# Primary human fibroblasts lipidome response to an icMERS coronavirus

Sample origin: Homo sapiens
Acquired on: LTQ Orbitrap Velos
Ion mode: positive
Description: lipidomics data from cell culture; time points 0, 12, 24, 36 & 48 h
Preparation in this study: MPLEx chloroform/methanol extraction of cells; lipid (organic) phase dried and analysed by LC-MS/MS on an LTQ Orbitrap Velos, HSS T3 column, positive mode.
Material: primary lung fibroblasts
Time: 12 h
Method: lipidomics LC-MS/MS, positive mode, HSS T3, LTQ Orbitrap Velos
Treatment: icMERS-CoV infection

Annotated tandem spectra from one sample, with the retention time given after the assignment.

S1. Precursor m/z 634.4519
strong (>30%): 101.0595 [C5H9O2+] 133.0858 [C6H13O3+] 185.1536 [C11H21O2+] 247.2057 [C17H27O+] 287.1487 [C14H23O6+] 291.2317 [C19H31O2+] 371.2418 [C20H35O6+]
medium (5-30%): 121.0648 [C8H9O+] 135.0804 [C9H11O+] 147.0804 [C10H11O+] 149.0961 [C10H13O+] 165.0909 [C10H13O2+] 169.0859 [C9H13O3+] 177.1120 [C8H17O4+] 209.1169 [C12H17O3+] 227.1279 [C12H19O4+] 273.2213 [C19H29O+]
weak (<5%): 111.0441 [C6H7O2+] 119.0500 127.1116 [C8H15O+] 163.1118 [C11H15O+] 473.2374
Assignment: [M+NH4]+ of C33H60O10: Nonoxynol-9, CCCCCCCCCc1ccc(OCCOCCOCCOCCOCCOCCOCCOCCOCCO)cc1, or an isomer much like it. Likely class: Phenol ethers. Eluted at 16.2 min.
Possible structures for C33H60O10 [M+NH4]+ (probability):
  Nonoxynol-9, CCCCCCCCCc1ccc(OCCOCCOCCOCCOCCOCCOCCOCCOCCO)cc1 26%
  CCC(C)CCC(CC)c1ccc(OCCOCCOCCOCCOCCOCCOCCOCCOCCO)cc1 9%
  CCCCCCCCCc1ccccc1OCCOCCOCCOCCOCCOCCOCCOCCOCCO 4%
  CCC(C)CC(C)(CC)c1ccc(OCCOCCOCCOCCOCCOCCOCCOCCOCCO)cc1 3%
  other 58%

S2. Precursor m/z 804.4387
strong (>30%): 183.1016 [C10H15O3+] 187.0966 [C9H15O4+] 201.1123 [C10H17O4+] 241.1434 [C13H21O4+] 255.1593 [C14H23O4+] 387.2015 [C19H31O8+]
medium (5-30%): 111.0439 [C6H7O2+] 129.0546 [C6H9O3+] 401.2170 [C20H33O8+] 441.2480 [C23H37O8+] 587.3070 [C29H47O12+]
weak (<5%): 101.0598 [C5H9O2+] 147.0651 169.0859 [C9H13O3+] 259.1540
Assignment: Likely formula C39H62O16 ([M+NH4]+, ion C39H66NO16+). Eluted at 12.0 min.

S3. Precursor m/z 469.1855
strong (>30%): 149.0234 [C8H5O3+] 217.0861 [C13H13O3+] 383.1128 [C21H19O7+ (C5H10O lost)] 469.1857 [precursor]
medium (5-30%): 199.0756 [C13H11O2+] 235.0966 [C13H15O4+] 297.0395 [C16H9O6+] 303.1593 [C18H23O4+]
Assignment: Tentative composition C26H29O8+. Eluted at 11.8 min.

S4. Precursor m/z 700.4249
strong (>30%): 105.0697 [C8H9+] 121.0647 [C8H9O+] 133.0858 [C6H13O3+]
medium (5-30%): 119.0489 [C8H7O+] 131.0857 [C10H11+] 147.0805 [C10H11O+] 149.0961 [C10H13O+] 165.0913 [C10H13O2+] 225.1276 [C16H17O+] 269.1534 [C18H21O2+]
weak (<5%): 91.0541 [C7H7+] 103.0543 119.0857 177.1115 [C8H17O4+] 223.1121 [C16H15O+] 251.1434
Assignment: Likely formula C36H58O12 ([M+NH4]+, ion C36H62NO12+). Eluted at 8.2 min.

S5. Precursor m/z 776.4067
strong (>30%): 187.0965 [C9H15O4+] 241.1433 [C13H21O4+] 373.1852 [C18H29O8+]
medium (5-30%): 111.0439 [C6H7O2+] 129.0545 [C6H9O3+] 169.0859 [C9H13O3+] 183.1014 [C10H15O3+] 201.1122 [C10H17O4+] 227.1277 [C12H19O4+] 387.2013 [C19H31O8+] 427.2325 [C22H35O8+] 559.2738 [C27H43O12+] 573.2910 [C28H45O12+] 759.3796 [C37H59O16+ (NH3 lost)]
weak (<5%): 101.0595 245.1380 [C12H21O5+] 501.2317 [C24H37O11+]
Assignment: Likely formula C37H58O16 ([M+NH4]+, ion C37H62NO16+). Eluted at 10.1 min.

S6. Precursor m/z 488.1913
strong (>30%): 149.0234 [C8H5O3+] 193.0497 [C10H9O4+] 403.1023 [C20H19O9+ (C5H11N lost)] 471.1647 [C25H27O9+ (NH3 lost)]
medium (5-30%): 119.0856 [C9H11+] 199.0755 [C13H11O2+] 217.0864 [C13H13O3+] 261.1125 [C15H17O4+] 341.0662 [C18H13O7+] 385.0923 [C20H17O8+]
weak (<5%): 165.8708 251.1947 444.2181 479.1756
Assignment: Likely formula C25H26O9 ([M+NH4]+, ion C25H30NO9+). Eluted at 8.6 min.

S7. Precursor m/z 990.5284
strong (>30%): 111.0439 [C6H7O2+] 129.0546 [C6H9O3+] 183.1015 [C10H15O3+] 187.0965 [C9H15O4+] 201.1123 [C10H17O4+] 241.1433 [C13H21O4+]
medium (5-30%): 101.0595 [C5H9O2+] 169.0862 [C9H13O3+] 255.1592 [C14H23O4+] 373.1845 [C18H29O8+] 387.2022 [C19H31O8+]
weak (<5%): 147.0650 259.1531 [C13H23O5+]
Assignment: Likely formula C48H76O20 ([M+NH4]+, ion C48H80NO20+). Eluted at 13.5 min.

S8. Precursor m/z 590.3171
strong (>30%): 187.0968 [C9H15O4+] 241.1437 [C13H21O4+] 373.1859 [C18H29O8+] 573.2913 [C28H45O12+ (NH3 lost)]
medium (5-30%): 111.0441 [C6H7O2+] 129.0548 [C6H9O3+] 169.0862 [C9H13O3+] 183.1019 [C10H15O3+] 201.1125 [C10H17O4+] 227.1281 [C12H19O4+] 387.2019 [C19H31O8+] 427.2332 [C22H35O8+]
weak (<5%): 245.1387 [C12H21O5+]
Assignment: Likely formula C28H44O12 ([M+NH4]+, ion C28H48NO12+). Eluted at 8.6 min.

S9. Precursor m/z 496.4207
strong (>30%): 133.0859
medium (5-30%): 104.1068 177.1122 184.0734 195.1228 [C8H19O5+] 239.1494 [C10H23O6+] 283.1750 [C12H27O7+] 479.3953 [C26H55O7+ (NH3 lost)]
weak (<5%): 97.1010 [C7H13+] 117.0909 285.2796
Assignment: Likely formula C26H54O7 ([M+NH4]+, ion C26H58NO7+). Likely class: Organooxygen compounds. Eluted at 23.0 min.
Possible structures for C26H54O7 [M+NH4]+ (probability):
  3,6,9,12,15,18-Hexaoxadotriacontan-1-ol, CCCCCCCCCCCCCCOCCOCCOCCOCCOCCOCCO 43%
  CCCCCCCCCCCCC(C)OCCOCCOCCOCCOCCOCCO (in silico) 7%
  other 50%

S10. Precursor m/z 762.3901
strong (>30%): 187.0964 [C9H15O4+] 227.1275 [C12H19O4+] 373.1849 [C18H29O8+]
medium (5-30%): 111.0439 [C6H7O2+] 169.0859 [C9H13O3+] 355.1739 [C18H27O7+] 413.2159 [C21H33O8+] 559.2734 [C27H43O12+] 745.3630 [C36H57O16+ (NH3 lost)]
weak (<5%): 129.0548 184.0728 245.1375 [C12H21O5+] 501.2333 687.3226
Assignment: Composition C36H60NO16+; not identified further. Eluted at 9.4 min.

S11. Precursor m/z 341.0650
strong (>30%): 149.0234 [C8H5O3+] 193.0495 [C10H9O4+] 341.0652 [precursor]
medium (5-30%): 149.0598 177.0910 191.1067 219.1017 297.0393 [C16H9O6+ (C2H4O lost)]
Assignment: Composition C18H13O7+; not identified further. Eluted at 10.9 min.

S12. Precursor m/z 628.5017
strong (>30%): 133.0859 [C6H13O3+] 583.5165
medium (5-30%): 97.1008 [C7H13+] 117.0910 [C6H13O2+] 177.1120 [C8H17O4+] 460.4124
weak (<5%): 111.1167 221.1379 285.2791
Assignment: Likely formula C32H66O10 ([M+NH4]+, ion C32H70NO10+). Likely class: Organooxygen compounds. Eluted at 22.0 min.
Possible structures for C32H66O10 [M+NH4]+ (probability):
  CCCCCCCCCCCCCCOCCOCCOCCOCCOCCOCCOCCOCCOCCO 50%
  other 50%

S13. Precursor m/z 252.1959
strong (>30%): 235.1682 [C15H23O2+ (NH3 lost)]
medium (5-30%): 196.1470
weak (<5%): 175.1582
Assignment: Composition C15H26NO2+; not identified further. Eluted at 11.8 min.

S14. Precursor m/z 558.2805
strong (>30%): 129.0547 [C6H9O3+] 323.1392 [C19H19N2O3+] 541.2545 [C29H37N2O8+ (NH3 lost)]
medium (5-30%): 101.0595 [C5H9O2+] 111.0440 [C6H7O2+] 132.0444 [C8H6NO+] 147.0652 [C6H11O4+] 150.0551 [C8H8NO2+] 183.1016 [C10H15O3+] 201.1124 [C10H17O4+] 269.0922 [C15H13N2O3+] 287.1026 [C15H15N2O4+] 341.1494 [C19H21N2O4+] 395.1965 [C23H27N2O4+] 451.1862
weak (<5%): 106.0650 [C7H8N+] 413.2074
Assignment: Tentative composition C29H40N3O8+. Eluted at 7.6 min.

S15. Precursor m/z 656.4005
strong (>30%): 105.0696 [C8H9+] 121.0647 [C8H9O+] 133.0858 [C6H13O3+]
medium (5-30%): 119.0496 [C8H7O+] 131.0856 [C10H11+] 147.0804 [C10H11O+] 149.0961 [C10H13O+] 165.0910 [C10H13O2+] 223.1118 [C16H15O+] 225.1271 [C16H17O+] 269.1532 [C18H21O2+]
weak (<5%): 103.0538 251.1432
Assignment: Likely formula C34H54O11 ([M+NH4]+, ion C34H58NO11+). Eluted at 8.4 min.
Possible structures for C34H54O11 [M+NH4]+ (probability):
  CC(c1ccccc1)c1ccc(OCCOCCOCCOCCOCCOCCOCCOCCOCCOCCO)cc1 (in silico) 8%
  CC(c1ccccc1)c1ccccc1OCCOCCOCCOCCOCCOCCOCCOCCOCCOCCO (in silico) 3%
  other 89%

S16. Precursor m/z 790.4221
strong (>30%): 187.0966 [C9H15O4+] 201.1123 [C10H17O4+] 241.1435 [C13H21O4+] 387.2014 [C19H31O8+]
medium (5-30%): 111.0440 [C6H7O2+] 129.0547 [C6H9O3+] 169.0861 [C9H13O3+] 183.1017 [C10H15O3+] 255.1592 [C14H23O4+] 373.1855 [C18H29O8+] 427.2328 [C22H35O8+] 441.2486 [C23H37O8+] 573.2910 [C28H45O12+] 773.3965 [C38H61O16+ (NH3 lost)]
weak (<5%): 101.0595 [C5H9O2+] 227.1278 259.1537 515.2490
Assignment: Likely formula C38H60O16 ([M+NH4]+, ion C38H64NO16+). Eluted at 10.9 min.

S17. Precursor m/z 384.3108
strong (>30%): 121.0643 [C8H9O+] 165.0910 [C10H13O2+] 227.1277 [C12H19O4+] 384.3077 [precursor]
medium (5-30%): 98.0870 133.0857 205.1236 206.0966 246.1952 262.1639 357.3392
Assignment: Likely formula C22H38O4 ([M+NH4]+, ion C22H42NO4+). Likely class: Benzene and substituted derivatives. Eluted at 14.4 min.

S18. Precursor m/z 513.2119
strong (>30%): 427.1387 [C23H23O8+ (C5H10O lost)] 513.2113 [precursor]
medium (5-30%): 149.0233 [C8H5O3+] 193.0495 [C10H9O4+] 199.0755 [C13H11O2+] 217.0860 [C13H13O3+] 235.0964 [C13H15O4+] 383.1124 [C21H19O7+] 401.1229 [C21H21O8+]
weak (<5%): 279.1225 [C15H19O5+] 341.0653 [C18H13O7+] 359.0761
Assignment: Tentative composition C28H33O9+. Eluted at 15.2 min.

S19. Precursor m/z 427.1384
strong (>30%): 149.0234 [C8H5O3+] 193.0495 [C10H9O4+] 217.0859 [C13H13O3+] 341.0653 [C18H13O7+ (C5H10O lost)] 359.0761 [C18H15O8+ (C5H8 lost)] 427.1388 [precursor]
medium (5-30%): 261.1122 [C15H17O4+] 410.2206
weak (<5%): 199.0754 [C13H11O2+]
Assignment: Tentative composition C23H23O8+. Eluted at 9.2 min.

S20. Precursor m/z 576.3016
strong (>30%): 187.0966 [C9H15O4+] 373.1854 [C18H29O8+] 559.2742 [C27H43O12+ (NH3 lost)]
medium (5-30%): 111.0440 [C6H7O2+] 169.0860 [C9H13O3+] 227.1278 [C12H19O4+] 413.2170 [C21H33O8+] 501.2324 [C24H37O11+ (C3H9NO lost)]
weak (<5%): 245.1381
Assignment: Likely formula C27H42O12 ([M+NH4]+, ion C27H46NO12+). Eluted at 7.9 min.

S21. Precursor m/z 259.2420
strong (>30%): 259.2421 [precursor]
medium (5-30%): 109.1011 [C8H13+] 135.1168 [C10H15+] 149.1324 [C11H17+] 161.1327 [C12H17+ (C7H14 lost)] 163.1480 [C12H19+ (C7H12 lost)] 175.1483 [C13H19+ (C6H12 lost)] 177.1636 [C13H21+ (C6H10 lost)] 189.1632 [C14H21+ (C5H10 lost)] 203.1795 [C15H23+ (C4H8 lost)]
weak (<5%): 95.0852 [C7H11+] 121.1009 [C9H13+] 123.1171 [C9H15+] 124.0663 130.8756 131.0454 133.1005 [C10H13+] 137.1319 [C10H17+] 147.1171 [C11H15+] 193.1866 217.8201
Assignment: Composition C19H31+; not identified further. Eluted at 23.3 min.

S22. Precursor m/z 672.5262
strong (>30%): 133.0858 [C6H13O3+]
medium (5-30%): 97.1009 [C7H13+] 117.0908 [C6H13O2+] 177.1120 [C8H17O4+] 489.3541
weak (<5%): 111.1164 [C8H15+] 184.0737
Assignment: Likely formula C34H70O11 ([M+NH4]+, ion C34H74NO11+). Likely class: Organooxygen compounds. Eluted at 21.7 min.
Possible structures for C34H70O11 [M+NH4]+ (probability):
  CCCCCCCCCCCCCCOCCOCCOCCOCCOCCOCCOCCOCCOCCOCCO 49%
  other 51%
